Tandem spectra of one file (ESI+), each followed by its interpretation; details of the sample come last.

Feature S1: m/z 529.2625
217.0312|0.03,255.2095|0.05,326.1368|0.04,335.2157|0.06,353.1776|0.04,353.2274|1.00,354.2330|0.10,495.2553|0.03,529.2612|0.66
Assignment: Unknown.

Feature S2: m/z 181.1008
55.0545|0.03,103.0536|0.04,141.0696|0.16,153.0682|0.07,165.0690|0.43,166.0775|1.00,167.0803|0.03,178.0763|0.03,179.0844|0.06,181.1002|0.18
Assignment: Ion formula C14H13+; adduct and structure open. Confidence 1.00.
Fragment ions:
  181.1002 precursor
  166.0775 C13H10+•
  165.0690 C13H9+ (CH4 lost)
  141.0696 C11H9+ (C3H4 lost)
  103.0536 C8H7+ (C6H6 lost)

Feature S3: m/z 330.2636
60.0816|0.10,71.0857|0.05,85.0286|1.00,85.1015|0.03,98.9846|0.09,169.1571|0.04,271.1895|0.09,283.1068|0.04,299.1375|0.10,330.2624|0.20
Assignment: [M+H]+ of CAR 11:0, C18H35NO4 (rule-based lipid annotation).
Fragment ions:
  330.2624 precursor
  271.1895 C15H27O4+ (C3H9N lost)
  85.0286 C4H5O2+
  71.0857 C5H11+
  60.0816 C3H10N+

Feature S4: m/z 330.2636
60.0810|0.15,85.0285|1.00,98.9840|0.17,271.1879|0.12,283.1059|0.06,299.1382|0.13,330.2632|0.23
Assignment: Level 3: CAR 11:0 | C18H35NO4 | [M+H]+.
Fragment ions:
  330.2632 precursor
  85.0285 C4H5O2+
  60.0810 C3H10N+

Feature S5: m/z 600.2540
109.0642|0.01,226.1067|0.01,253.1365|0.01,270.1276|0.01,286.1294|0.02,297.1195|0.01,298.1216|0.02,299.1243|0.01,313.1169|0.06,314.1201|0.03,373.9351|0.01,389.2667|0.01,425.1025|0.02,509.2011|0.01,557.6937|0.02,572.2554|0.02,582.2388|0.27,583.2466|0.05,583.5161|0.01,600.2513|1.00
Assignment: Unknown.

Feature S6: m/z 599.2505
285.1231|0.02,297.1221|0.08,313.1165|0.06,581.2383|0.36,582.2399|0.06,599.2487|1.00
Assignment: C33H35N4O7+; most likely C33H34N4O7 as [M+H]+. No structure assigned. Confidence 0.91.
Fragment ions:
  599.2487 precursor
  581.2383 C33H33N4O6+ (H2O lost)
  313.1165 C17H17N2O4+
  297.1221 C17H17N2O3+
  285.1231 C16H17N2O3+

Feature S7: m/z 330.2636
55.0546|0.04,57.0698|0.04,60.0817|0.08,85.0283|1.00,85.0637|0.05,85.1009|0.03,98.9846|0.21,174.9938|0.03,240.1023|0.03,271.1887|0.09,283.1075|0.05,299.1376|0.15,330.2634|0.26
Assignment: Fragments are those of a acylcarnitine. Mass fits CAR 11:0, C18H35NO4, as [M+H]+. Branching and the place of the chain on the backbone are not determined.
Fragment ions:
  330.2634 precursor
  271.1887 C15H27O4+ (C3H9N lost)
  85.0637 C5H9O+
  85.0283 C4H5O2+
  57.0698 C4H9+
  55.0546 C4H7+

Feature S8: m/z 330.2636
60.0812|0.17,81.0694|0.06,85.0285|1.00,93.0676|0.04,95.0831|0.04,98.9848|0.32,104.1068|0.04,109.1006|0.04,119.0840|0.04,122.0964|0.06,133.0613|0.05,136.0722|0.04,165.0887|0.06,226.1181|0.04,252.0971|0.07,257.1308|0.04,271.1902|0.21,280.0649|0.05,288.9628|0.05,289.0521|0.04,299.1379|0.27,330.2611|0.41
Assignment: acylcarnitine; CAR 11:0; C18H35NO4; [M+H]+.
Fragment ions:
  330.2611 precursor
  271.1902 C15H27O4+ (C3H9N lost)
  122.0964 C8H12N+
  109.1006 C8H13+
  85.0285 C4H5O2+
  81.0694 C6H9+
  60.0812 C3H10N+

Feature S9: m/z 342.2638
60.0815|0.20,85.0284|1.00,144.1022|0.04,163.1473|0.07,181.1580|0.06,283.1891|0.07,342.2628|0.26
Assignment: Level 3: CAR 12:1 | C19H35NO4 | [M+H]+.
Fragment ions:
  342.2628 precursor
  283.1891 C16H27O4+ (C3H9N lost)
  181.1580 C12H21O+
  163.1473 C12H19+
  144.1022 C7H14NO2+
  85.0284 C4H5O2+
  60.0815 C3H10N+

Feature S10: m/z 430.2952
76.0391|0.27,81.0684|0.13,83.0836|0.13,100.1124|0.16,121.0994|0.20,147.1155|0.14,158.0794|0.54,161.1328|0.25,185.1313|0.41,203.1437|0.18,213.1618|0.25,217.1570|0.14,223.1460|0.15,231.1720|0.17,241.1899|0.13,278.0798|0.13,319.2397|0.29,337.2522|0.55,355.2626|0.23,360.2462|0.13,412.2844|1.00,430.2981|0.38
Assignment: Ion formula C26H40NO4+; adduct and structure open. Confidence 0.99.
Fragment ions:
  430.2981 precursor
  412.2844 C26H38NO3+ (H2O lost)
  355.2626 C24H35O2+ (C2H5NO2 lost)
  337.2522 C24H33O+ (C2H7NO3 lost)
  185.1313 C14H17+
  161.1328 C12H17+
  147.1155 C11H15+
  100.1124 C6H14N+
  76.0391 C2H6NO2+

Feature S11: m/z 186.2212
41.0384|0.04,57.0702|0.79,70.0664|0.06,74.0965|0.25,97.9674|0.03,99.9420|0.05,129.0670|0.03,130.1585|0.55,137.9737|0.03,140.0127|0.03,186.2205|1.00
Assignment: Ion formula C12H28N+; adduct and structure open. Likely class: Organonitrogen compounds. Confidence 1.00.
Fragment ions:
  186.2205 precursor
  130.1585 C8H20N+ (C4H8 lost)
  74.0965 C4H12N+
  57.0702 C4H9+
  41.0384 C3H5+

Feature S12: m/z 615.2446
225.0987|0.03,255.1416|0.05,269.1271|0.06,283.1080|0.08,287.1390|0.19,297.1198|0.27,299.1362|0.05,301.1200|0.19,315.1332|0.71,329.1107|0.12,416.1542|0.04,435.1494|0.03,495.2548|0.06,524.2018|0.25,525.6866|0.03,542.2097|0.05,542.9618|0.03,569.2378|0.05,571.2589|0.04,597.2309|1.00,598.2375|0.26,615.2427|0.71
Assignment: C33H35N4O8+; most likely C33H34N4O8 as [M+H]+. No structure assigned. Likely class: Tetrapyrroles and derivatives. Confidence 0.91.
Fragment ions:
  615.2427 precursor
  597.2309 C33H33N4O7+ (H2O lost)
  569.2378 C32H33N4O6+ (CH2O2 lost)
  524.2018 C27H30N3O8+ (C6H5N lost)
  329.1107 C14H19NO8+•
  315.1332 C17H19N2O4+
  301.1200 C19H15N3O+•
  287.1390 C16H19N2O3+
  283.1080 C16H15N2O3+
  269.1271 C16H17N2O2+

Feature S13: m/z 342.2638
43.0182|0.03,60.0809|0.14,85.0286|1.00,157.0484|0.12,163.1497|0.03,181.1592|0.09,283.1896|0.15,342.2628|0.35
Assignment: Level 3: CAR 12:1 | C19H35NO4 | [M+H]+.
Fragment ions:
  342.2628 precursor
  283.1896 C16H27O4+ (C3H9N lost)
  181.1592 C12H21O+
  157.0484 C7H9O4+
  85.0286 C4H5O2+
  60.0809 C3H10N+

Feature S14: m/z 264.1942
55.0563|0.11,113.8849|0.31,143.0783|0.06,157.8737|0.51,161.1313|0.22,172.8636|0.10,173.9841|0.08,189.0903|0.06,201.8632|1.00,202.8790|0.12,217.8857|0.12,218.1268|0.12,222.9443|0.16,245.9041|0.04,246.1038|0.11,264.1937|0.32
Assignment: No annotation.

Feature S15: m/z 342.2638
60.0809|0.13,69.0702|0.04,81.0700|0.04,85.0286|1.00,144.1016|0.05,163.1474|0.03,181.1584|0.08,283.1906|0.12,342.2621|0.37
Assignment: Level 3: CAR 12:1 | C19H35NO4 | [M+H]+.
Fragment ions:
  342.2621 precursor
  283.1906 C16H27O4+ (C3H9N lost)
  181.1584 C12H21O+
  144.1016 C7H14NO2+
  85.0286 C4H5O2+
  81.0700 C6H9+
  60.0809 C3H10N+

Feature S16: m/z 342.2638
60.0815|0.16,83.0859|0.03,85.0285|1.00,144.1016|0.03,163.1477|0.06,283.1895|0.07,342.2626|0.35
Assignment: Level 3: CAR 12:1 | C19H35NO4 | [M+H]+.
Fragment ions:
  342.2626 precursor
  283.1895 C16H27O4+ (C3H9N lost)
  163.1477 C12H19+
  85.0285 C4H5O2+
  60.0815 C3H10N+

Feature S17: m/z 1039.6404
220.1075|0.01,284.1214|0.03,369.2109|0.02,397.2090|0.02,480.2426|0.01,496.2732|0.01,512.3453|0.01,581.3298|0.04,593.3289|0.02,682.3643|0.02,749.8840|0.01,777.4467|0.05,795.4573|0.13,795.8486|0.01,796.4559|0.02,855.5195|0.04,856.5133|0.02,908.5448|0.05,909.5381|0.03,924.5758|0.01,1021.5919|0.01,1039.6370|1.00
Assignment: No confident match or formula.

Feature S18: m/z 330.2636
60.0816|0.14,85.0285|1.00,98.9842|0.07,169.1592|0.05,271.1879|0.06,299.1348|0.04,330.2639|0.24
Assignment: Level 3: CAR 11:0 | C18H35NO4 | [M+H]+.
Fragment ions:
  330.2639 precursor
  169.1592 C11H21O+
  85.0285 C4H5O2+
  60.0816 C3H10N+

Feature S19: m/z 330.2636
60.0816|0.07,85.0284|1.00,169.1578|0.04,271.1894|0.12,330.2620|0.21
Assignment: Level 3: CAR 11:0 | C18H35NO4 | [M+H]+. Branching and the place of the chain on the backbone are not determined.
Fragment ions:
  330.2620 precursor
  271.1894 C15H27O4+ (C3H9N lost)
  85.0284 C4H5O2+
  60.0816 C3H10N+

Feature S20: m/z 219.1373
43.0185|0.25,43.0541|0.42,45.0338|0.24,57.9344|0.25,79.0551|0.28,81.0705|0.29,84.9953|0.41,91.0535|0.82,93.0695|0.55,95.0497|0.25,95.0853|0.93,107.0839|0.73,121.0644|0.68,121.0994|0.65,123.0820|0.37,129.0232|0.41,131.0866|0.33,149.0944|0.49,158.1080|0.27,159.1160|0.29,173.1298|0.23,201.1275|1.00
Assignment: Ion formula C14H19O2+; adduct and structure open. Confidence 0.98.
Fragment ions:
  201.1275 C14H17O+ (H2O lost)
  159.1160 C12H15+ (C2H4O2 lost)
  158.1080 C12H14+•
  121.0644 C8H9O+ (C6H10O lost)
  95.0853 C7H11+
  95.0497 C6H7O+
  93.0695 C7H9+
  91.0535 C7H7+
  81.0705 C6H9+
  45.0338 C2H5O+
  43.0541 C3H7+
  43.0185 C2H3O+

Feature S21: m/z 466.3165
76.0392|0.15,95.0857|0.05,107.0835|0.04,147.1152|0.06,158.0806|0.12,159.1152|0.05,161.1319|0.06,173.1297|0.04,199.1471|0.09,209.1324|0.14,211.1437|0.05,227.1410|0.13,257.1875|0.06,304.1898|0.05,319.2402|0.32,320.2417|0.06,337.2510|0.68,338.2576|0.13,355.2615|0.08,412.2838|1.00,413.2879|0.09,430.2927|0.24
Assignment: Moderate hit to glycocholic acid, CC(CCC(=O)NCC(=O)O)C1CCC2C3C(O)CC4CC(O)CCC4(C)C3CC(O)C12C; C26H43NO6 as [M+H]+. The formula is firmer than the structure.
Fragment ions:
  430.2927 C26H40NO4+ (2 H2O lost)
  412.2838 C26H38NO3+ (3 H2O lost)
  337.2510 C24H33O+
  319.2402 C24H31+
  209.1324 C16H17+
  199.1471 C15H19+
  158.0806 C7H12NO3+
  76.0392 C2H6NO2+

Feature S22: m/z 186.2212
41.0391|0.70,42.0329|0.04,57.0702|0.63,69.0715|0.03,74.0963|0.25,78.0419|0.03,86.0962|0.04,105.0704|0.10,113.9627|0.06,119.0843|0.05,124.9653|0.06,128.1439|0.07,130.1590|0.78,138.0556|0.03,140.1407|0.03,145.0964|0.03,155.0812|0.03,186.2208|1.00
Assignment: Ion formula C12H28N+; adduct and structure open. Confidence 1.00.
Fragment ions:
  186.2208 precursor
  130.1590 C8H20N+ (C4H8 lost)
  128.1439 C8H18N+ (C4H10 lost)
  86.0962 C5H12N+
  74.0963 C4H12N+
  57.0702 C4H9+
  41.0391 C3H5+

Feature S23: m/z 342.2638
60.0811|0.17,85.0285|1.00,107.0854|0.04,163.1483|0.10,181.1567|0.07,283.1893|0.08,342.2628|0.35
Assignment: Lipid: CAR 12:1 (C19H35NO4, [M+H]+). Double-bond position and branching are not determined.
Fragment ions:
  342.2628 precursor
  283.1893 C16H27O4+ (C3H9N lost)
  163.1483 C12H19+
  85.0285 C4H5O2+
  60.0811 C3H10N+

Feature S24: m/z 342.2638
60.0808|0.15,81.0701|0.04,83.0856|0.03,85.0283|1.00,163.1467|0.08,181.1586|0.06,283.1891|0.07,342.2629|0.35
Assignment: Level 3: CAR 12:1 | C19H35NO4 | [M+H]+.
Fragment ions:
  342.2629 precursor
  283.1891 C16H27O4+ (C3H9N lost)
  181.1586 C12H21O+
  85.0283 C4H5O2+
  81.0701 C6H9+
  60.0808 C3H10N+

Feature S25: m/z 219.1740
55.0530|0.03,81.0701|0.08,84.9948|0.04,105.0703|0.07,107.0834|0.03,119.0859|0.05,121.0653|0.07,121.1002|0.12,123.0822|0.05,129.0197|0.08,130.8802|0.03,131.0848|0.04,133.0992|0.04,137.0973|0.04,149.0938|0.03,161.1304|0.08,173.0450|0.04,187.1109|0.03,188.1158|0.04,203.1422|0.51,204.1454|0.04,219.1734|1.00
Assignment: Ion formula C15H23O+; adduct and structure open. Confidence 0.99.
Fragment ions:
  219.1734 precursor
  203.1422 C14H19O+ (CH4 lost)
  131.0848 C10H11+ (C5H12O lost)
  121.1002 C9H13+ (C6H10O lost)
  121.0653 C8H9O+ (C7H14 lost)
  119.0859 C9H11+
  105.0703 C8H9+
  81.0701 C6H9+

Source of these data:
Species: Homo sapiens
MS platform: 6545 Q-TOF LC/MS
Title: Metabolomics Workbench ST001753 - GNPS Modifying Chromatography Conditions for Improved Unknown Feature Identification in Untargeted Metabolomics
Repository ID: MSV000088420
